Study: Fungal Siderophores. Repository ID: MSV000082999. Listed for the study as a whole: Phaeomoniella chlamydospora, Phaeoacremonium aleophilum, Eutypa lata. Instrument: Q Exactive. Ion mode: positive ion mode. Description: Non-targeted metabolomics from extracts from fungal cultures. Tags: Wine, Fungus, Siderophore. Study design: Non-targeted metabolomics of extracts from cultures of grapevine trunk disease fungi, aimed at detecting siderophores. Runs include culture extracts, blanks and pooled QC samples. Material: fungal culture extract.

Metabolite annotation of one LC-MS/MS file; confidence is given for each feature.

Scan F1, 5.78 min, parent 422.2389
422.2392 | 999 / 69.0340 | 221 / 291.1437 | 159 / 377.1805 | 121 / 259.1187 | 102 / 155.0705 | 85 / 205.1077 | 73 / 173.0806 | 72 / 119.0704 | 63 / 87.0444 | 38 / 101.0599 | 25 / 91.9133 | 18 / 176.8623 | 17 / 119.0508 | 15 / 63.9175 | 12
Level 4: C19H36NO9+.
Fragment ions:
  422.2392 = C19H36NO9+ (precursor)
  377.1805 = C17H29O9+ (loss of C2H7N)
  291.1437 = C13H23O7+ (loss of C6H13NO2)
  259.1187 = C12H19O6+ (loss of C7H17NO3)
  205.1077 = C9H17O5+
  173.0806 = C8H13O4+
  155.0705 = C8H11O3+
  119.0704 = C5H11O3+
  101.0599 = C5H9O2+
  87.0444 = C4H7O2+
  69.0340 = C4H5O+

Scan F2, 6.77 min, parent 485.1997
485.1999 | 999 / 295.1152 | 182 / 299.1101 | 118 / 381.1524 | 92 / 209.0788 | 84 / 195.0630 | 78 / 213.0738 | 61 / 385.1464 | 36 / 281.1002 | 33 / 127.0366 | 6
Likely formula C21H34O11 ([M+Na]+, ion C21H34NaO11+).
Chance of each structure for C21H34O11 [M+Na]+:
  COC(=O)CC(C)OC(=O)CC(C)OC(=O)CC(C)OC(=O)CC(C)OC(=O)CC(C)O (in silico): 0.23
  not listed: 0.77
Fragment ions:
  485.1999 = C21H34NaO11+ (precursor)
  385.1464 = C16H26NaO9+ (loss of C5H8O2)
  381.1524 = C17H26NaO8+ (loss of C4H8O3)
  299.1101 = C12H20NaO7+ (loss of C9H14O4)
  295.1152 = C13H20NaO6+ (loss of C8H14O5)
  281.1002 = C12H18NaO6+
  213.0738 = C8H14NaO5+
  209.0788 = C9H14NaO4+
  195.0630 = C8H12NaO4+

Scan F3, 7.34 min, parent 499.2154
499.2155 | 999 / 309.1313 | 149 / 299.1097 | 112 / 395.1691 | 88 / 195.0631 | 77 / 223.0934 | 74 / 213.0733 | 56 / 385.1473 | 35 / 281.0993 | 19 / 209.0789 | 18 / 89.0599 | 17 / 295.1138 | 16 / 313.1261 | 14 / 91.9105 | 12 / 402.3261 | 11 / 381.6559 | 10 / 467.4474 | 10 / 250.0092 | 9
Likely formula C22H36O11 ([M+Na]+, ion C22H36NaO11+).
Chance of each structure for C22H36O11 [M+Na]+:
  CCOC(=O)CC(C)OC(=O)CC(C)OC(=O)CC(C)OC(=O)CC(C)OC(=O)CC(C)O (in silico): 0.20
  not listed: 0.80
Fragment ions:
  499.2155 = C22H36NaO11+ (precursor)
  395.1691 = C18H28NaO8+ (loss of C4H8O3)
  385.1473 = C16H26NaO9+ (loss of C6H10O2)
  313.1261 = C13H22NaO7+ (loss of C9H14O4)
  309.1313 = C14H22NaO6+ (loss of C8H14O5)
  299.1097 = C12H20NaO7+
  281.0993 = C12H18NaO6+
  213.0733 = C8H14NaO5+
  209.0789 = C9H14NaO4+
  195.0631 = C8H12NaO4+
  89.0599 = C4H9O2+

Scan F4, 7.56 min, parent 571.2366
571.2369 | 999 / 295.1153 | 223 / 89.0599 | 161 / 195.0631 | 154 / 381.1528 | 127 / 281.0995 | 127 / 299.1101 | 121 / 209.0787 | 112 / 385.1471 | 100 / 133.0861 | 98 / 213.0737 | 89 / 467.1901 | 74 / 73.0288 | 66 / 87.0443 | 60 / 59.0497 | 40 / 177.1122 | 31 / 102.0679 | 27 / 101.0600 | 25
Likely formula C25H40O13 ([M+Na]+, ion C25H40NaO13+). Likely class: Carboxylic acids and derivatives.
Chance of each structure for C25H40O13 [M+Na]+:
  COC(=O)CC(C)OC(=O)CC(C)OC(=O)CC(C)OC(=O)CC(C)OC(=O)CC(C)OC(=O)CC(C)O (in silico): 0.18
  CCC(O)C(=O)OC(CC)C(=O)OC(CC)C(=O)OC(CC)C(=O)OC(CC)C(=O)OC(CC)C(=O)OC: 0.04
  not listed: 0.78
Fragment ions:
  571.2369 = C25H40NaO13+ (precursor)
  467.1901 = C21H32NaO10+ (loss of C4H8O3)
  385.1471 = C16H26NaO9+ (loss of C9H14O4)
  381.1528 = C17H26NaO8+ (loss of C8H14O5)
  299.1101 = C12H20NaO7+
  295.1153 = C13H20NaO6+
  281.0995 = C12H18NaO6+
  213.0737 = C8H14NaO5+
  209.0787 = C9H14NaO4+
  195.0631 = C8H12NaO4+
  101.0600 = C5H9O2+
  89.0599 = C4H9O2+
  87.0443 = C4H7O2+
  73.0288 = C3H5O2+
  59.0497 = C3H7O+

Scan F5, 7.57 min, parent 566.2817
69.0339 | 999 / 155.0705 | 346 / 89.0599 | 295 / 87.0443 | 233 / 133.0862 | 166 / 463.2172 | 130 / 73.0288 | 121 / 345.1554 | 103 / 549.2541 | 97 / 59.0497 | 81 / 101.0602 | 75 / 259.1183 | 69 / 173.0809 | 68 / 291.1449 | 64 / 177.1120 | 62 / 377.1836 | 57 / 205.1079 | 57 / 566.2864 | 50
Likely formula C25H40O13 ([M+NH4]+, ion C25H44NO13+). Likely class: Carboxylic acids and derivatives. Another ion of the same compound would help confirm this.
Fragment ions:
  566.2864 = C25H44NO13+ (precursor)
  549.2541 = C25H41O13+ (loss of NH3)
  463.2172 = C21H35O11+ (loss of C4H9NO2)
  345.1554 = C16H25O8+
  291.1449 = C13H23O7+
  259.1183 = C12H19O6+
  205.1079 = C9H17O5+
  173.0809 = C8H13O4+
  155.0705 = C8H11O3+
  101.0602 = C5H9O2+
  89.0599 = C4H9O2+
  87.0443 = C4H7O2+
  73.0288 = C3H5O2+
  69.0339 = C4H5O+
  59.0497 = C3H7O+
